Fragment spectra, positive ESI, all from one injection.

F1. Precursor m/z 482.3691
strong (>30%): 87.0443 [C4H7O2+] 89.0599 [C4H9O2+] 103.0391 [C4H7O3+] 133.0861 [C6H13O3+] 297.1548 [C12H25O8+]
medium (5-30%): 57.0704 [C4H9+] 131.0705 [C6H11O3+] 147.0654 [C6H11O4+] 163.0967 [C7H15O4+] 175.0967 [C8H15O4+] 177.1124 [C8H17O4+] 191.0916 [C8H15O5+] 251.1493 [C11H23O6+] 279.1443
ID: Ion C24H52NO8+, likely [M+NH4]+ of C24H48O8; structure open. Likely class: Carboxylic acids and derivatives. (p = 0.98). It comes off at 5.8 min.

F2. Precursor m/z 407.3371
strong (>30%): 89.0599 133.0862
medium (5-30%): 151.0968 [C6H15O4+] 177.1124 195.1230 [C8H19O5+] 239.1493 [C10H23O6+]
weak (<5%): 57.0704 [C4H9+] 71.0860 [C5H11+] 87.0443 90.0632 134.0894 149.0237 240.1526
ID: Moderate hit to Laureth-5, CCCCCCCCCCCCOCCOCCOCCOCCOCCO; C22H46O6 as [M+H]+. The formula is firmer than the structure. Chain, branch and double-bond positions are not determined. It comes off at 5.8 min.

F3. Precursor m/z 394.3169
strong (>30%): 57.0704 [C4H9+] 87.0443 [C4H7O2+] 89.0599 [C4H9O2+] 103.0391 [C4H7O3+] 149.0236 163.0967 [C7H15O4+] 191.0916 [C8H15O5+] 195.1230 [C8H19O5+] 209.1023 [C8H17O6+]
medium (5-30%): 59.0497 [C3H7O+] 71.0859 [C5H11+] 77.0600 [C3H9O2+] 103.0755 [C5H11O2+] 133.0861 [C6H13O3+]
ID: Ion C20H44NO6+, likely [M+NH4]+ of C20H40O6; structure open. (p = 0.98). It comes off at 5.9 min.
Ranked candidates for C20H40O6 [M+NH4]+: 0.10 CCCCCCCCCCCCOC(=O)COCCOCCOCCO (in silico) | 0.04 2-[2-[2-(2-dodecoxyethoxy)ethoxy]ethoxy]acetic acid, CCCCCCCCCCCCOCCOCCOCCOCC(=O)O | 0.86 other

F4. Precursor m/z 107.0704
strong (>30%): 89.0599 [C4H9O2+ (loss of H2O)]
medium (5-30%): 63.0446 [C2H7O2+ (loss of C2H4O)] 67.0547 79.0545 86.0065 90.0634 91.0542 105.0698
weak (<5%): 65.0389 65.8913
ID: Composition C4H11O3+; not identified further. Possibly formed in the source. (p = 0.96). It comes off at 5.9 min.

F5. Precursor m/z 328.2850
strong (>30%): 69.0703 [C5H9+] 83.0857 [C6H11+] 97.1013 [C7H13+] 282.2795 [C18H36NO+ (loss of CH2O2)]
medium (5-30%): 57.0704 [C4H9+] 81.0701 [C6H9+] 95.0857 [C7H11+] 109.1014 [C8H13+] 111.1170 [C8H15+] 121.1013 [C9H13+] 135.1170 [C10H15+] 247.2423 [C18H31+ (loss of CH7NO3)] 265.2529 [C18H33O+ (loss of CH5NO2)] 283.2829
ID: Composition C19H38NO3+; not identified further. (p = 1.00). It comes off at 5.9 min.

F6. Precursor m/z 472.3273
strong (>30%): 57.0704 [C4H9+] 69.0703 [C5H9+] 71.0859 [C5H11+] 83.0858 [C6H11+] 85.1014 [C6H13+] 89.0599 95.0857 [C7H11+] 109.1014 [C8H13+] 121.0650 [C8H9O+] 123.0806 [C8H11O+] 123.1170 [C9H15+] 133.0862 165.0913 [C10H13O2+] 315.1805 [C16H27O6+]
ID: Formula only (level 4): ion C25H46NO7+; adduct uncertain. It comes off at 5.9 min.

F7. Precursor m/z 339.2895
strong (>30%): 69.0703 [C5H9+] 95.0856 [C7H11+] 109.1013 [C8H13+] 123.1170 [C9H15+] 151.1484 [C11H19+] 321.2790 [C21H37O2+ (loss of H2O)]
medium (5-30%): 81.0701 [C6H9+] 83.0857 [C6H11+] 97.1013 [C7H13+] 121.1013 [C9H13+] 137.0963 [C9H13O+] 137.1327 [C10H17+] 149.1327 [C11H17+] 163.1483 [C12H19+]
ID: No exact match. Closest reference: FA 18:2 ([M+H]+ 281.2475), shifted by +58.0419 (+C3H6O). So [M+H]+ of C21H38O3. Treat the relationship as a lead only. It comes off at 6.0 min.

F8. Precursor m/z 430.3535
strong (>30%): 57.0704 [C4H9+] 69.0703 [C5H9+] 71.0859 [C5H11+] 83.0858 [C6H11+] 95.0857 [C7H11+] 97.1014 [C7H13+] 109.1014 [C8H13+] 111.1170 [C8H15+] 121.1014 [C9H13+] 123.1170 [C9H15+] 137.0964 [C9H13O+] 155.1069 [C9H15O2+]
medium (5-30%): 81.0702 [C6H9+] 139.1120 [C9H15O+]
ID: Ion C24H48NO5+, likely [M+NH4]+ of C24H44O5; structure open. (p = 0.79). It comes off at 6.0 min.

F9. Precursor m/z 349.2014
strong (>30%): 57.0704 [C4H9+] 71.0859 [C5H11+] 89.0599 149.0236 [C8H5O3+] 151.0967 [C6H15O4+]
medium (5-30%): 71.0495 [C4H7O+] 85.1014 [C6H13+] 133.0861 150.0269 185.1538 [C11H21O2+] 219.0655 [C12H11O4+] 333.3001
weak (<5%): 109.1014 304.2615
ID: Ion C20H29O5+, likely [M+H]+ of C20H28O5; structure open. Likely class: Benzene and substituted derivatives. (p = 0.98). It comes off at 6.0 min.

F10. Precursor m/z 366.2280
strong (>30%): 71.0859 [C5H11+] 149.0236 [C8H5O3+]
medium (5-30%): 57.0704 [C4H9+] 71.0495 [C4H7O+] 89.0599 150.0269 219.0655 219.1172 [C17H15+]
weak (<5%): 91.0543 95.0857 109.1014 220.0689
ID: Ion C20H32NO5+, likely [M+NH4]+ of C20H28O5; structure open. Likely class: Benzene and substituted derivatives. (p = 0.98). It comes off at 6.0 min.

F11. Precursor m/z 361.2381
strong (>30%): 57.0704 [C4H9+] 71.0859 [C5H11+] 149.0236 [C8H5O3+] 163.0756 [C10H11O2+]
medium (5-30%): 55.0548 [C4H7+] 69.0703 [C5H9+] 85.1014 [C6H13+] 87.0443 [C4H7O2+] 91.0544 [C7H7+] 97.1014 [C7H13+] 105.0337 [C7H5O+] 109.1014 [C8H13+] 131.0705 [C6H11O3+] 143.1069 [C8H15O2+]
ID: Tentative composition C22H33O4+. (p = 0.85). It comes off at 6.0 min.

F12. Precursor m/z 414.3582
strong (>30%): 95.0857 [C7H11+] 109.1014 [C8H13+] 123.1170 [C9H15+] 151.1485 [C11H19+]
medium (5-30%): 57.0705 [C4H9+] 69.0703 [C5H9+] 81.0702 [C6H9+] 83.0858 [C6H11+] 97.1014 [C7H13+] 111.1170 [C8H15+] 121.1014 [C9H13+] 137.1328 [C10H17+] 149.1328 [C11H17+] 379.3214 [C24H43O3+ (loss of H2O + NH3)]
ID: Composition C24H48NO4+; not identified further. (p = 1.00). It comes off at 6.0 min.

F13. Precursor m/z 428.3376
strong (>30%): 57.0705 [C4H9+] 69.0703 [C5H9+] 71.0859 [C5H11+] 81.0702 [C6H9+] 83.0858 [C6H11+] 85.1014 [C6H13+] 89.0599 95.0857 [C7H11+] 97.1014 [C7H13+] 109.1014 [C8H13+] 121.0650 [C8H9O+] 123.1170 [C9H15+] 165.0914 [C10H13O2+] 271.1544 [C14H23O5+]
ID: Composition C24H46NO5+; not identified further. (p = 0.98). It comes off at 6.0 min.

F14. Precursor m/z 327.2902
strong (>30%): 57.0704 [C4H9+] 67.0547 [C5H7+] 69.0703 [C5H9+] 71.0859 [C5H11+] 81.0702 [C6H9+] 83.0858 [C6H11+] 95.0161 95.0857 [C7H11+] 97.1014 [C7H13+] 109.1014 [C8H13+] 121.1014 [C9H13+] 123.1171 [C9H15+] 135.1170 [C10H15+] 293.2479 [C19H33O2+ (loss of CH6O)]
ID: Composition C20H39O3+; not identified further. (p = 0.99). It comes off at 6.0 min.

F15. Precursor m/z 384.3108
strong (>30%): 57.0705 [C4H9+] 69.0703 [C5H9+] 71.0860 [C5H11+] 81.0702 [C6H9+] 83.0858 [C6H11+] 85.1014 [C6H13+] 95.0857 [C7H11+] 109.1014 [C8H13+] 121.0650 [C8H9O+] 123.1171 [C9H15+] 135.0807 [C9H11O+] 149.1328 [C11H17+] 165.0914 [C10H13O2+] 227.1282 [C12H19O4+]
ID: Ion C22H42NO4+, likely [M+NH4]+ of C22H38O4; structure open. (p = 0.83). It comes off at 6.0 min.

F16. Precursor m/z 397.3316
strong (>30%): 95.0857 [C7H11+] 109.1014 [C8H13+] 123.1170 [C9H15+] 151.1484 [C11H19+]
medium (5-30%): 57.0705 [C4H9+] 69.0703 [C5H9+] 81.0702 [C6H9+] 83.0858 [C6H11+] 85.0650 [C5H9O+] 97.1014 [C7H13+] 111.1170 [C8H15+] 121.1014 [C9H13+] 137.1328 [C10H17+] 149.1328 [C11H17+]
ID: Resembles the [M+H]+ spectrum of FA 22:1 (m/z 339.3258); the precursor differs by +C2H2O2. Ion C24H45O4+, neutral C24H44O4. The formula is firmer than the structure. It comes off at 6.0 min.

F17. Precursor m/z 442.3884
strong (>30%): 69.0703 [C5H9+] 81.0702 [C6H9+] 83.0858 [C6H11+] 95.0857 [C7H11+] 109.1014 [C8H13+] 121.1014 [C9H13+] 123.0807 [C8H11O+] 123.1171 [C9H15+]
medium (5-30%): 57.0705 [C4H9+] 107.0857 [C8H11+] 135.1171 [C10H15+] 137.1328 [C10H17+] 149.1328 [C11H17+] 151.1485 [C11H19+]
ID: Ion C26H52NO4+, likely [M+NH4]+ of C26H48O4; structure open. (p = 0.93). It comes off at 6.1 min.

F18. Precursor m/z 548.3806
strong (>30%): 101.0599 [C5H9O2+] 111.0443 [C6H7O2+] 129.0549 [C6H9O3+] 201.1125 [C10H17O4+] 273.1701 [C14H25O5+] 313.2377 [C18H33O4+]
medium (5-30%): 55.0548 [C4H7+] 59.0497 [C3H7O+] 69.0703 [C5H9+] 95.0858 [C7H11+] 109.1014 [C8H13+] 123.0807 [C8H11O+] 147.0654 [C6H11O4+] 401.2171
ID: Ion C28H54NO9+, likely [M+NH4]+ of C28H50O9; structure open. (p = 0.94). It comes off at 6.1 min.

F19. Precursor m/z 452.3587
strong (>30%): 87.0443 [C4H7O2+] 89.0599 [C4H9O2+] 103.0391 [C4H7O3+] 121.0861 [C5H13O3+] 131.0705 [C6H11O3+] 133.0861 [C6H13O3+] 149.0236 207.1230 [C9H19O5+] 253.1286 [C10H21O7+]
medium (5-30%): 57.0704 [C4H9+] 71.0859 [C5H11+] 86.0966 147.0654 [C6H11O4+] 235.1180 [C10H19O6+]
ID: Ion C23H50NO7+, likely [M+NH4]+ of C23H46O7; structure open. (p = 0.94). It comes off at 6.1 min.
Ranked candidates for C23H46O7 [M+NH4]+: 0.30 CCCCCCCCCCCCCOCCOCCOCCOCCOCC(=O)O | 0.18 CCCCCCCCCCCCCOC(=O)COCCOCCOCCOCCO | 0.52 other

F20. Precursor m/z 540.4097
strong (>30%): 87.0443 [C4H7O2+] 89.0599 [C4H9O2+] 103.0392 [C4H7O3+] 133.0862 [C6H13O3+]
medium (5-30%): 59.0497 [C3H7O+] 123.0806 [C8H11O+] 131.0706 [C6H11O3+] 147.0655 [C6H11O4+] 175.0968 [C8H15O4+] 177.1125 [C8H17O4+] 191.0916 [C8H15O5+] 207.1232 [C9H19O5+] 235.1180 [C10H19O6+] 341.1812 [C14H29O9+]
ID: Ion C27H58NO9+, likely [M+NH4]+ of C27H54O9; structure open. (p = 0.94). It comes off at 6.1 min.
Ranked candidates for C27H54O9 [M+NH4]+: 0.13 CCCCCCCCCCCCCOCCOCCOCCOCCOCCOCCOCC(=O)O | 0.87 other

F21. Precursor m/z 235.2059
strong (>30%): 123.0807 [C8H11O+] 235.2061 [C16H27O+ (precursor)]
medium (5-30%): 69.0703 [C5H9+] 95.0857 [C7H11+] 109.1014 [C8H13+] 137.0966 [C9H13O+ (loss of C7H14)]
weak (<5%): 57.0705 [C4H9+] 81.0702 [C6H9+] 107.0858 [C8H11+] 121.1014 [C9H13+] 123.1171 [C9H15+] 124.0840 151.1121 [C10H15O+ (loss of C6H12)] 217.1951 [C16H25+ (loss of H2O)]
ID: Composition C16H27O+; not identified further. (p = 0.99). It comes off at 6.1 min.

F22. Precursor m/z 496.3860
strong (>30%): 87.0443 [C4H7O2+] 89.0599 [C4H9O2+] 103.0391 [C4H7O3+] 133.0861 [C6H13O3+]
medium (5-30%): 131.0705 [C6H11O3+] 147.0654 [C6H11O4+] 163.0967 [C7H15O4+] 175.0968 [C8H15O4+] 177.1124 [C8H17O4+] 191.0916 [C8H15O5+] 251.1493 [C11H23O6+] 279.1443 283.1755 [C12H27O7+] 297.1548 [C12H25O8+]
ID: Ion C25H54NO8+, likely [M+NH4]+ of C25H50O8; structure open. Likely class: Carboxylic acids and derivatives. (p = 0.94). It comes off at 6.1 min.
Ranked candidates for C25H50O8 [M+NH4]+: 0.07 CCCCCCCCCCCCCOCCOCCOCCOCCOCCOCC(=O)O | 0.03 CCCCCCCCCCCCCOC(=O)COCCOCCOCCOCCOCCO (in silico) | 0.90 other

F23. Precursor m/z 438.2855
strong (>30%): 89.0598 133.0861 239.1492 [C10H23O6+]
medium (5-30%): 151.0967 [C6H15O4+] 177.1123 240.1526
weak (<5%): 90.0632 134.0894 195.1229 [C8H19O5+]
ID: Tentative composition C24H40NO6+. (p = 0.55). It comes off at 6.1 min.

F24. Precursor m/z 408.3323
strong (>30%): 87.0442 [C4H7O2+] 89.0598 99.0806 [C6H11O+] 103.0391 [C4H7O3+] 163.0967 [C7H15O4+] 191.0916 [C8H15O5+] 209.1022 [C8H17O6+]
medium (5-30%): 57.0705 [C4H9+] 59.0497 [C3H7O+] 71.0859 [C5H11+] 77.0600 [C3H9O2+] 103.0755 [C5H11O2+] 133.0861 195.1229 [C8H19O5+]
ID: Ion C21H46NO6+, likely [M+NH4]+ of C21H42O6; structure open. (p = 0.94). It comes off at 6.1 min.
Ranked candidates for C21H42O6 [M+NH4]+: 0.30 2-[2-[2-(2-tridecoxyethoxy)ethoxy]ethoxy]acetic acid, CCCCCCCCCCCCCOCCOCCOCCOCC(=O)O | 0.70 other

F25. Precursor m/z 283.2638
strong (>30%): 69.0703 [C5H9+] 81.0702 [C6H9+] 95.0857 [C7H11+] 109.1014 [C8H13+] 283.2637 [C18H35O2+ (precursor)]
medium (5-30%): 55.0548 [C4H7+] 57.0705 [C4H9+] 60.0449 67.0547 [C5H7+] 83.0858 [C6H11+] 97.1014 [C7H13+] 123.1170 [C9H15+] 135.1170 [C10H15+] 149.1328 [C11H17+]
ID: Composition C18H35O2+; not identified further. (p = 1.00). It comes off at 6.2 min.

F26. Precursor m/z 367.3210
strong (>30%): 69.0703 [C5H9+] 81.0702 [C6H9+] 83.0858 [C6H11+] 95.0857 [C7H11+] 97.1013 [C7H13+] 109.1014 [C8H13+] 123.1170 [C9H15+] 151.1484 [C11H19+] 349.3105 [C23H41O2+ (loss of H2O)]
medium (5-30%): 57.0705 [C4H9+] 111.1170 [C8H15+] 121.1014 [C9H13+] 137.1328 [C10H17+] 349.2751
ID: Composition C23H43O3+; not identified further. (p = 0.99). It comes off at 6.2 min.

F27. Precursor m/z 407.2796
strong (>30%): 149.0236 [C8H5O3+]
medium (5-30%): 57.0704 [C4H9+] 69.0703 [C5H9+] 71.0859 [C5H11+] 85.0650 [C5H9O+] 99.0806 [C6H11O+] 111.1170 [C8H15+] 150.0269 167.0341 [C8H7O4+]
weak (<5%): 103.0391 129.1275 [C8H17O+] 251.0471
ID: Composition C24H39O5+; not identified further. (p = 0.98). It comes off at 6.2 min.

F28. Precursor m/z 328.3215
strong (>30%): 69.0703 [C5H9+] 83.0858 [C6H11+] 95.0857 [C7H11+] 97.1013 [C7H13+] 109.1014 [C8H13+] 111.1170 [C8H15+] 123.1170 [C9H15+] 137.1327 [C10H17+] 149.1327 [C11H17+] 151.1484 [C11H19+] 311.2948 [C20H39O2+ (loss of NH3)]
medium (5-30%): 81.0701 [C6H9+] 165.1640 [C12H21+] 312.2981
ID: Ion C20H42NO2+, likely [M+NH4]+ of C20H38O2; structure open. (p = 0.96). It comes off at 6.3 min.

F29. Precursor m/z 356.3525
strong (>30%): 57.0705 [C4H9+] 60.0449
medium (5-30%): 69.0703 [C5H9+] 71.0859 [C5H11+] 81.0702 [C6H9+] 83.0858 [C6H11+] 95.0857 [C7H11+] 97.1014 [C7H13+] 109.1014 [C8H13+] 121.1014 [C9H13+] 123.1170 [C9H15+] 135.1171 [C10H15+] 321.2792 338.3423 [C22H44NO+ (loss of H2O)]
ID: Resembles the [M+H]+ spectrum of FA 22:1 (m/z 339.3258); the precursor differs by +H3N. That gives C22H46NO2+. The link is tentative. It comes off at 6.3 min.

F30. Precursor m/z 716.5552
strong (>30%): 59.0497 [C3H7O+] 89.0599 [C4H9O2+] 133.0861 [C6H13O3+]
medium (5-30%): 73.0288 [C3H5O2+] 87.0442 [C4H7O2+] 101.0598 [C5H9O2+] 103.0756 [C5H11O2+] 147.1017 [C7H15O3+] 177.1123 [C8H17O4+] 306.2794 [C20H36NO+] 307.2833
weak (<5%): 57.0704 90.0632 184.0737
ID: Composition C36H78NO12+; not identified further. Likely class: Organooxygen compounds. (p = 0.96). It comes off at 6.3 min.

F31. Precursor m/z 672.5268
strong (>30%): 89.0599 [C4H9O2+] 133.0862 [C6H13O3+]
medium (5-30%): 87.0443 [C4H7O2+] 177.1124 [C8H17O4+]
weak (<5%): 59.0497 90.0632 131.0705 134.0895 459.2810
ID: Ion C34H74NO11+, likely [M+NH4]+ of C34H70O11; structure open. Likely class: Organooxygen compounds. (p = 0.91). It comes off at 6.3 min.
Ranked candidates for C34H70O11 [M+NH4]+: 0.28 CCCCCCCCCCCCCCOCCOCCOCCOCCOCCOCCOCCOCCOCCOCCO | 0.05 CCCCCCCCCCCCC(C)OCCOCCOCCOCCOCCOCCOCCOCCOCCOCCO (in silico) | 0.67 other

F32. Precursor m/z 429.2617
strong (>30%): 95.0856 [C7H11+] 109.1014 [C8H13+] 123.1170 [C9H15+] 301.1414 [C16H22NaO4+] 429.2617 [C24H38NaO5+ (precursor)]
medium (5-30%): 57.0704 [C4H9+] 69.0703 [C5H9+] 81.0701 [C6H9+] 83.0858 [C6H11+] 97.1014 [C7H13+] 121.1013 [C9H13+] 151.1484 [C11H19+] 189.0160 [C8H6NaO4+] 302.1445
ID: Ion C24H38NaO5+, likely [M+Na]+ of C24H38O5; structure open. (p = 0.95). It comes off at 6.3 min.

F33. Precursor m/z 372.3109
strong (>30%): 106.0865 116.0708 [C5H10NO2+]
medium (5-30%): 88.0759 [C4H10NO+] 117.0741 134.0814 [C5H12NO3+]
weak (<5%): 57.0704 69.0703 70.0656 [C4H8N+] 72.0448 81.0702 [C6H9+] 83.0858 95.0856 [C7H11+] 109.1014 [C8H13+] 311.2947
ID: Level 3: related to the [M+H]+ ion of aminoadipic acid-C16:0, CCCCCCCCCCCCCCCC(=O)NC(CCCC(=O)O)C(=O)O, with -CO (-27.9949 Da). That gives C21H41NO4 ([M+H]+). The scaffold is a hypothesis. It comes off at 6.4 min.

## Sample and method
Species: Mus musculus
Instrument: Q Exactive
Method: C18 positive mode DDA Q Exactive
Material: feces
Data set: Maternal Infant Mouse Antibiotics
Tags: antibiotics, milk
Repository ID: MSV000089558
